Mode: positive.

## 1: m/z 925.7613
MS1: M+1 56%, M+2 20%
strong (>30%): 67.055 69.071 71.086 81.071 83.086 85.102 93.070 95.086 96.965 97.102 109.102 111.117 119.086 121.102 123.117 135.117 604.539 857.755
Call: Tentative composition C57H106KO6+. Eluted at 22.5 min. CE 27.5.
Peak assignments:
604.539 C41H73K+•
119.086 C9H11+
111.117 C8H15+
109.102 C8H13+
97.102 C7H13+
95.086 C7H11+
93.070 C7H9+
85.102 C6H13+
83.086 C6H11+
81.071 C6H9+
71.086 C5H11+
69.071 C5H9+
67.055 C5H7+

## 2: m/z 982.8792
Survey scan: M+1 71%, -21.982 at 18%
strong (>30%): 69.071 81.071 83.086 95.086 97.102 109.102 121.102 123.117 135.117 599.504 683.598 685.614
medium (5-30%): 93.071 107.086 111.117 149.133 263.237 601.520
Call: triacylglycerol; TG 60:5; C63H112O6; [M+NH4]+. Eluted at 22.5 min. CE 27.5.
Peak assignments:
599.504 C39H67O4+
263.237 C18H31O+
111.117 C8H15+
109.102 C8H13+
107.086 C8H11+
97.102 C7H13+
95.086 C7H11+
93.071 C7H9+
83.086 C6H11+
81.071 C6H9+
69.071 C5H9+

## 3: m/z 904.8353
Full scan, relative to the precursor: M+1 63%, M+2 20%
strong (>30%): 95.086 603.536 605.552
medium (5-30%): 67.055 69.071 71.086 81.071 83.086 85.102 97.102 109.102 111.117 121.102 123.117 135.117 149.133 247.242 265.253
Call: Lipid: TG 54:2 (C57H106O6, [M+NH4]+). Eluted at 22.7 min. CE 27.5.
Peak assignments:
605.552 C39H73O4+
603.536 C39H71O4+
265.253 C18H33O+
247.242 C18H31+
111.117 C8H15+
109.102 C8H13+
97.102 C7H13+
95.086 C7H11+
85.102 C6H13+
83.086 C6H11+
81.071 C6H9+
71.086 C5H11+
69.071 C5H9+
67.055 C5H7+

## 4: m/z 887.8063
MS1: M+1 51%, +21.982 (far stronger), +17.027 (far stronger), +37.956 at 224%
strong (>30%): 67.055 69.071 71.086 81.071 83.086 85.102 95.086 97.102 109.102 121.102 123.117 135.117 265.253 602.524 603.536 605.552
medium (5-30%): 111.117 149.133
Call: C57H107O6+; most likely C57H106O6 as [M+H]+. No structure assigned. Class: Glycerolipids. Eluted at 22.8 min. CE 27.5.
Peak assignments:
605.552 C39H73O4+
603.536 C39H71O4+
265.253 C18H33O+
111.117 C8H15+
109.102 C8H13+
97.102 C7H13+
95.086 C7H11+
85.102 C6H13+
83.086 C6H11+
81.071 C6H9+
71.086 C5H11+
69.071 C5H9+
67.055 C5H7+

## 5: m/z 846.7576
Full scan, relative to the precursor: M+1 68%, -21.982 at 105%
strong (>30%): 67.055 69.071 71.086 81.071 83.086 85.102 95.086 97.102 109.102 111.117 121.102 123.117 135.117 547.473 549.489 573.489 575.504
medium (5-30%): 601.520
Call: C53H100NO6+; most likely C53H96O6 as [M+NH4]+. No structure assigned. Class: Glycerolipids. Eluted at 22.9 min. CE 27.5.
Peak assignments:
575.504 C37H67O4+
573.489 C37H65O4+
549.489 C35H65O4+
547.473 C35H63O4+
111.117 C8H15+
109.102 C8H13+
97.102 C7H13+
95.086 C7H11+
85.102 C6H13+
83.086 C6H11+
81.071 C6H9+
71.086 C5H11+
69.071 C5H9+
67.055 C5H7+

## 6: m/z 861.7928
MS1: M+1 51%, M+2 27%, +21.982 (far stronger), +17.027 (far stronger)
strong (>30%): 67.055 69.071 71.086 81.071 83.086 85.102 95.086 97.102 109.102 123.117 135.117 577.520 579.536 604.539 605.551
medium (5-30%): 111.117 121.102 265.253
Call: C55H105O6+; most likely C55H104O6 as [M+H]+. No structure assigned. Class: Glycerolipids. Eluted at 22.9 min. CE 27.5.
Peak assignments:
605.551 C39H73O4+
579.536 C37H71O4+
577.520 C37H69O4+
265.253 C18H33O+
111.117 C8H15+
109.102 C8H13+
97.102 C7H13+
95.086 C7H11+
85.102 C6H13+
83.086 C6H11+
81.071 C6H9+
71.086 C5H11+
69.071 C5H9+
67.055 C5H7+

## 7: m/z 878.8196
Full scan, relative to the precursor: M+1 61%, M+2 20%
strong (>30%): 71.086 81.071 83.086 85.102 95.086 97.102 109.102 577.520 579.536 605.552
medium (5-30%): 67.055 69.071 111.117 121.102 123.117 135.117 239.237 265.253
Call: Lipid: TG 52:1 (C55H104O6, [M+NH4]+). Eluted at 22.9 min. CE 27.5.
Peak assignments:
605.552 C39H73O4+
579.536 C37H71O4+
577.520 C37H69O4+
265.253 C18H33O+
239.237 C16H31O+
111.117 C8H15+
109.102 C8H13+
97.102 C7H13+
95.086 C7H11+
85.102 C6H13+
83.086 C6H11+
81.071 C6H9+
71.086 C5H11+
69.071 C5H9+
67.055 C5H7+

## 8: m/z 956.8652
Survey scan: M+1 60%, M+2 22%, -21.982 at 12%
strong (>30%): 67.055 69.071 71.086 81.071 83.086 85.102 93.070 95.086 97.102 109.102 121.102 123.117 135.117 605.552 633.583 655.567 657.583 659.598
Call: [M+NH4]+ of TG 58:4, C61H110O6 (rule-based lipid annotation). Only the total of carbons and double bonds is known. Eluted at 23.0 min. CE 27.5.
Peak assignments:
659.598 C43H79O4+
657.583 C43H77O4+
655.567 C43H75O4+
633.583 C41H77O4+
605.552 C39H73O4+
109.102 C8H13+
97.102 C7H13+
95.086 C7H11+
93.070 C7H9+
85.102 C6H13+
83.086 C6H11+
81.071 C6H9+
71.086 C5H11+
69.071 C5H9+
67.055 C5H7+

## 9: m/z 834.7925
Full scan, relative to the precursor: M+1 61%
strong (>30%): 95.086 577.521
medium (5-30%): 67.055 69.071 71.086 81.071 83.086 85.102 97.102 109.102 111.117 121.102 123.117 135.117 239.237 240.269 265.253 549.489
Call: C53H104NO5+; most likely C53H100O5 as [M+NH4]+. No structure assigned. Class: Glycerolipids. Eluted at 23.0 min. CE 27.5.
Peak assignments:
577.521 C37H69O4+
549.489 C35H65O4+
265.253 C18H33O+
240.269 C16H34N+
239.237 C16H31O+
111.117 C8H15+
109.102 C8H13+
97.102 C7H13+
95.086 C7H11+
85.102 C6H13+
83.086 C6H11+
81.071 C6H9+
71.086 C5H11+
69.071 C5H9+
67.055 C5H7+

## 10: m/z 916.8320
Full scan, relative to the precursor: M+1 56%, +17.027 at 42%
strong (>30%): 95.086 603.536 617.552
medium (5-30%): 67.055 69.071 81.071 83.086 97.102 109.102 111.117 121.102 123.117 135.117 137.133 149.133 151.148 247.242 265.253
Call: Lipid: TG 55:3 (C58H106O6, [M+NH4]+). Eluted at 23.0 min. CE 27.5.
Peak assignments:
617.552 C40H73O4+
603.536 C39H71O4+
265.253 C18H33O+
247.242 C18H31+
151.148 C11H19+
137.133 C10H17+
111.117 C8H15+
109.102 C8H13+
97.102 C7H13+
95.086 C7H11+
83.086 C6H11+
81.071 C6H9+
69.071 C5H9+
67.055 C5H7+

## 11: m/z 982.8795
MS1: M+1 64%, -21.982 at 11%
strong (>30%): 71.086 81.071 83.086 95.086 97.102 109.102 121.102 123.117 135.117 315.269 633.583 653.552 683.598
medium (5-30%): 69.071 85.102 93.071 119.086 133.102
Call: Lipid: TG 60:5 (C63H112O6, [M+NH4]+). Eluted at 23.1 min. CE 27.5.
Peak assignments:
653.552 C43H73O4+
633.583 C41H77O4+
315.269 C22H35O+
133.102 C10H13+
119.086 C9H11+
109.102 C8H13+
97.102 C7H13+
95.086 C7H11+
93.071 C7H9+
85.102 C6H13+
83.086 C6H11+
81.071 C6H9+
71.086 C5H11+
69.071 C5H9+

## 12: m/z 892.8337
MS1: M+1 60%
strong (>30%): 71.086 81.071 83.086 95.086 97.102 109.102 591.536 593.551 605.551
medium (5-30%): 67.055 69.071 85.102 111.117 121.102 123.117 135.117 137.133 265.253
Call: [M+NH4]+ of TG 53:1, C56H106O6 (rule-based lipid annotation). Eluted at 23.1 min. CE 27.5.
Peak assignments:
605.551 C39H73O4+
593.551 C38H73O4+
591.536 C38H71O4+
265.253 C18H33O+
137.133 C10H17+
111.117 C8H15+
109.102 C8H13+
97.102 C7H13+
95.086 C7H11+
85.102 C6H13+
83.086 C6H11+
81.071 C6H9+
71.086 C5H11+
69.071 C5H9+
67.055 C5H7+

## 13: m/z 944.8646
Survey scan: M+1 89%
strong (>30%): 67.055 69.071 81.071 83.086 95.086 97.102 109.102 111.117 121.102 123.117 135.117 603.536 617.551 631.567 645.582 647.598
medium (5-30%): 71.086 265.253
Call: Level 3: TG 57:3 | C60H110O6 | [M+NH4]+. Only the total of carbons and double bonds is known. Eluted at 23.1 min. CE 27.5.
Peak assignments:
617.551 C40H73O4+
111.117 C8H15+
109.102 C8H13+
97.102 C7H13+
95.086 C7H11+
83.086 C6H11+
81.071 C6H9+
71.086 C5H11+
69.071 C5H9+
67.055 C5H7+

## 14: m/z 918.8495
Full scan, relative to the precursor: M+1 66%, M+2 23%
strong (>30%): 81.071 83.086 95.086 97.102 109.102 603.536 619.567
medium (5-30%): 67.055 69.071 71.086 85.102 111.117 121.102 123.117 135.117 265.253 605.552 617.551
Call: [M+NH4]+ of TG 55:2, C58H108O6 (rule-based lipid annotation). Eluted at 23.2 min. CE 27.5.
Peak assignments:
619.567 C40H75O4+
617.551 C40H73O4+
605.552 C39H73O4+
603.536 C39H71O4+
265.253 C18H33O+
111.117 C8H15+
109.102 C8H13+
97.102 C7H13+
95.086 C7H11+
85.102 C6H13+
83.086 C6H11+
81.071 C6H9+
71.086 C5H11+
69.071 C5H9+
67.055 C5H7+

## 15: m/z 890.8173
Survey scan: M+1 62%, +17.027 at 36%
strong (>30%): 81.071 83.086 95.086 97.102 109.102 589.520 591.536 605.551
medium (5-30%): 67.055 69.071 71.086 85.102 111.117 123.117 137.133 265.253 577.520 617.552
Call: triacylglycerol; TG 53:2; C56H104O6; [M+NH4]+. Eluted at 23.2 min. CE 27.5.
Peak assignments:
617.552 C40H73O4+
605.551 C39H73O4+
591.536 C38H71O4+
589.520 C38H69O4+
577.520 C37H69O4+
265.253 C18H33O+
137.133 C10H17+
111.117 C8H15+
109.102 C8H13+
97.102 C7H13+
95.086 C7H11+
85.102 C6H13+
83.086 C6H11+
81.071 C6H9+
71.086 C5H11+
69.071 C5H9+
67.055 C5H7+

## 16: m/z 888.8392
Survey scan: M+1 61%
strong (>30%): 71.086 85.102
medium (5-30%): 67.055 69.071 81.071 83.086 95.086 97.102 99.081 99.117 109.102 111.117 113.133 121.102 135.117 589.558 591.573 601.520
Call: Tentative composition C57H110NO5+. Eluted at 23.2 min. CE 27.5.
Peak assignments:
591.573 C39H75O3+
589.558 C39H73O3+
113.133 C8H17+
111.117 C8H15+
109.102 C8H13+
99.117 C7H15+
99.081 C6H11O+
97.102 C7H13+
95.086 C7H11+
85.102 C6H13+
83.086 C6H11+
81.071 C6H9+
71.086 C5H11+
69.071 C5H9+
67.055 C5H7+

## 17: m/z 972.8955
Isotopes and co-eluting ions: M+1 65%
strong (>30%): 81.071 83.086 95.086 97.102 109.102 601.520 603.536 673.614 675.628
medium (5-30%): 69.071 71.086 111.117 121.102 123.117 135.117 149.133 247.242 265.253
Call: triacylglycerol; TG 59:3; C62H114O6; [M+NH4]+. Sum composition; the individual chains are not resolved. Eluted at 23.3 min. CE 27.5.
Peak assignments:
673.614 C44H81O4+
603.536 C39H71O4+
265.253 C18H33O+
247.242 C18H31+
111.117 C8H15+
109.102 C8H13+
97.102 C7H13+
95.086 C7H11+
83.086 C6H11+
81.071 C6H9+
71.086 C5H11+
69.071 C5H9+

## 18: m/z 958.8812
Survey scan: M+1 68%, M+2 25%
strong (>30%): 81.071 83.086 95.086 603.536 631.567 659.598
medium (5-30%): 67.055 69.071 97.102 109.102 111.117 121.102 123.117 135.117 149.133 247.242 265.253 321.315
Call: Level 3: TG 58:3 | C61H112O6 | [M+NH4]+. Eluted at 23.3 min. CE 27.5.
Peak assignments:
659.598 C43H79O4+
603.536 C39H71O4+
265.253 C18H33O+
247.242 C18H31+
111.117 C8H15+
109.102 C8H13+
97.102 C7H13+
95.086 C7H11+
83.086 C6H11+
81.071 C6H9+
69.071 C5H9+
67.055 C5H7+

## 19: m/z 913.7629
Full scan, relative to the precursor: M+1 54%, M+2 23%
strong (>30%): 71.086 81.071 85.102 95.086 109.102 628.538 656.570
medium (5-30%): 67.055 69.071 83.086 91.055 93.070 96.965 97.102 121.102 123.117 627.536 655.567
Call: Tentative composition C56H106KO6+. Eluted at 23.4 min. CE 27.5.
Peak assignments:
109.102 C8H13+
97.102 C7H13+
95.086 C7H11+
93.070 C7H9+
91.055 C7H7+
85.102 C6H13+
83.086 C6H11+
81.071 C6H9+
71.086 C5H11+
69.071 C5H9+
67.055 C5H7+

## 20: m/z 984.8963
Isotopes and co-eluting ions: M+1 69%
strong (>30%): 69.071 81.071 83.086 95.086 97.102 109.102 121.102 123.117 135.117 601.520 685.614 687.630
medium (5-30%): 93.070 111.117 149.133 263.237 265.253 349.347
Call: [M+NH4]+ of TG 60:4, C63H114O6 (rule-based lipid annotation). Sum composition; the individual chains are not resolved. Eluted at 23.4 min. CE 27.5.
Peak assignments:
687.630 C45H83O4+
601.520 C39H69O4+
265.253 C18H33O+
263.237 C18H31O+
111.117 C8H15+
109.102 C8H13+
97.102 C7H13+
95.086 C7H11+
93.070 C7H9+
83.086 C6H11+
81.071 C6H9+
69.071 C5H9+

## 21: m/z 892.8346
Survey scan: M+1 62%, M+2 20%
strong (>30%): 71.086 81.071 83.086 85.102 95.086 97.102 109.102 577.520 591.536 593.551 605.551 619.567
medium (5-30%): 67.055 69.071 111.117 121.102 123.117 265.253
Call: [M+NH4]+ of TG 53:1, C56H106O6 (rule-based lipid annotation). Eluted at 23.4 min. CE 27.5.
Peak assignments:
619.567 C40H75O4+
593.551 C38H73O4+
591.536 C38H71O4+
265.253 C18H33O+
111.117 C8H15+
109.102 C8H13+
97.102 C7H13+
95.086 C7H11+
85.102 C6H13+
83.086 C6H11+
81.071 C6H9+
71.086 C5H11+
69.071 C5H9+
67.055 C5H7+

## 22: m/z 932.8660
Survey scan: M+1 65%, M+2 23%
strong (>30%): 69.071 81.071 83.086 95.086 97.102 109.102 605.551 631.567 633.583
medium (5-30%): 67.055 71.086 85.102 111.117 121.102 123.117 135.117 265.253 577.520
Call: Level 3: TG 56:2 | C59H110O6 | [M+NH4]+. Eluted at 23.5 min. CE 27.5.
Peak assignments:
605.551 C39H73O4+
111.117 C8H15+
109.102 C8H13+
97.102 C7H13+
95.086 C7H11+
85.102 C6H13+
83.086 C6H11+
81.071 C6H9+
71.086 C5H11+
69.071 C5H9+
67.055 C5H7+

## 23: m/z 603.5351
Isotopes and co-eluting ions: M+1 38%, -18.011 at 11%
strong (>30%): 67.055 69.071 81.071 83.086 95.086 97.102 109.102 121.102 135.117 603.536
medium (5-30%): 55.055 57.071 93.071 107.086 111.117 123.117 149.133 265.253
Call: C39H71O4+; most likely C39H72O5 as [M+H-H2O]+. No structure assigned. Class: Glycerolipids. Eluted at 23.6 min. CE 27.5.
Peak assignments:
603.536 C39H71O4+ (precursor)
265.253 C18H33O+
111.117 C8H15+
109.102 C8H13+
107.086 C8H11+
97.102 C7H13+
95.086 C7H11+
93.071 C7H9+
83.086 C6H11+
81.071 C6H9+
69.071 C5H9+
67.055 C5H7+
57.071 C4H9+
55.055 C4H7+

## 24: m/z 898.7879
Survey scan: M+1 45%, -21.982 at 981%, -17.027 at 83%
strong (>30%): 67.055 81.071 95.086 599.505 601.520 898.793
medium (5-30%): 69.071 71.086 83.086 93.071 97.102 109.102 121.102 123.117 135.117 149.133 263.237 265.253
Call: C57H104NO6+; most likely C57H100O6 as [M+NH4]+. No structure assigned. Class: Glycerolipids. Eluted at 23.7 min. CE 27.5.
Peak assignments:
898.793 C57H104NO6+ (precursor)
601.520 C39H69O4+
599.505 C39H67O4+
265.253 C18H33O+
263.237 C18H31O+
109.102 C8H13+
97.102 C7H13+
95.086 C7H11+
93.071 C7H9+
83.086 C6H11+
81.071 C6H9+
71.086 C5H11+
69.071 C5H9+
67.055 C5H7+

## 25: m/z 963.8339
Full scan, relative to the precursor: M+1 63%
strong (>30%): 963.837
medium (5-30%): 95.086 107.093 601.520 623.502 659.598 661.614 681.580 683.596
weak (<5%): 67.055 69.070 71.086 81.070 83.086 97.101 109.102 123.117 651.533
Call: C61H112NaO6+; most likely C61H112O6 as [M+Na]+. No structure assigned. Class: Glycerolipids. Eluted at 23.7 min. CE 27.5.
Peak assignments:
963.837 C61H112NaO6+ (precursor)
661.614 C41H82NaO4+
651.533 C41H72NaO4+
623.502 C39H68NaO4+
109.102 C8H13+
97.101 C7H13+
95.086 C7H11+
83.086 C6H11+
81.070 C6H9+
71.086 C5H11+
69.070 C5H9+
67.055 C5H7+

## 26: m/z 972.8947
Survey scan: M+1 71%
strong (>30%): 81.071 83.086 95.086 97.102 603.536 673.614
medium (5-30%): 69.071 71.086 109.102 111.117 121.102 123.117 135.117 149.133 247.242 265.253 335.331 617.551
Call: Level 3: TG 59:3 | C62H114O6 | [M+NH4]+. Eluted at 23.7 min. CE 27.5.
Peak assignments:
673.614 C44H81O4+
617.551 C40H73O4+
603.536 C39H71O4+
265.253 C18H33O+
247.242 C18H31+
111.117 C8H15+
109.102 C8H13+
97.102 C7H13+
95.086 C7H11+
83.086 C6H11+
81.071 C6H9+
71.086 C5H11+
69.071 C5H9+

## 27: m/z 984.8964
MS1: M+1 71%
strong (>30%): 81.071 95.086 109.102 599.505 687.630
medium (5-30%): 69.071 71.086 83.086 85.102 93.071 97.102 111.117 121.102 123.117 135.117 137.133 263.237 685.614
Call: Lipid: TG 60:4 (C63H114O6, [M+NH4]+). Sum composition; the individual chains are not resolved. Eluted at 23.7 min. CE 27.5.
Peak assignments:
687.630 C45H83O4+
685.614 C45H81O4+
599.505 C39H67O4+
263.237 C18H31O+
137.133 C10H17+
111.117 C8H15+
109.102 C8H13+
97.102 C7H13+
95.086 C7H11+
93.071 C7H9+
85.102 C6H13+
83.086 C6H11+
81.071 C6H9+
71.086 C5H11+
69.071 C5H9+

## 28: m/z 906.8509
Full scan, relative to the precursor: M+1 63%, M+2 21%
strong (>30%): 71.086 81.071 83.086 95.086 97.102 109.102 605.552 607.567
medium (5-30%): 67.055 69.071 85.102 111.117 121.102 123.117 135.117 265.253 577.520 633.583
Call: triacylglycerol; TG 54:1; C57H108O6; [M+NH4]+. Eluted at 23.8 min. CE 27.5.
Peak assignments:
633.583 C41H77O4+
607.567 C39H75O4+
605.552 C39H73O4+
577.520 C37H69O4+
265.253 C18H33O+
111.117 C8H15+
109.102 C8H13+
97.102 C7H13+
95.086 C7H11+
85.102 C6H13+
83.086 C6H11+
81.071 C6H9+
71.086 C5H11+
69.071 C5H9+
67.055 C5H7+

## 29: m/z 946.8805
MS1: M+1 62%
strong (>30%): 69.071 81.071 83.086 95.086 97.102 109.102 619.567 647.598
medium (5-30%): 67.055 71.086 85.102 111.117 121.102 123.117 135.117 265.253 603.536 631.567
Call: [M+NH4]+ of TG 57:2, C60H112O6 (rule-based lipid annotation). Eluted at 24.0 min. CE 27.5.
Peak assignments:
647.598 C42H79O4+
631.567 C41H75O4+
619.567 C40H75O4+
603.536 C39H71O4+
265.253 C18H33O+
111.117 C8H15+
109.102 C8H13+
97.102 C7H13+
95.086 C7H11+
85.102 C6H13+
83.086 C6H11+
81.071 C6H9+
71.086 C5H11+
69.071 C5H9+
67.055 C5H7+

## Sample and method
Sample origin: Homo sapiens
MS platform: Thermo Q Exactive Orbitrap
Extract: hexane phase (neutral lipids)
Material: adipose tissue
Clinical group: healthy
Sample: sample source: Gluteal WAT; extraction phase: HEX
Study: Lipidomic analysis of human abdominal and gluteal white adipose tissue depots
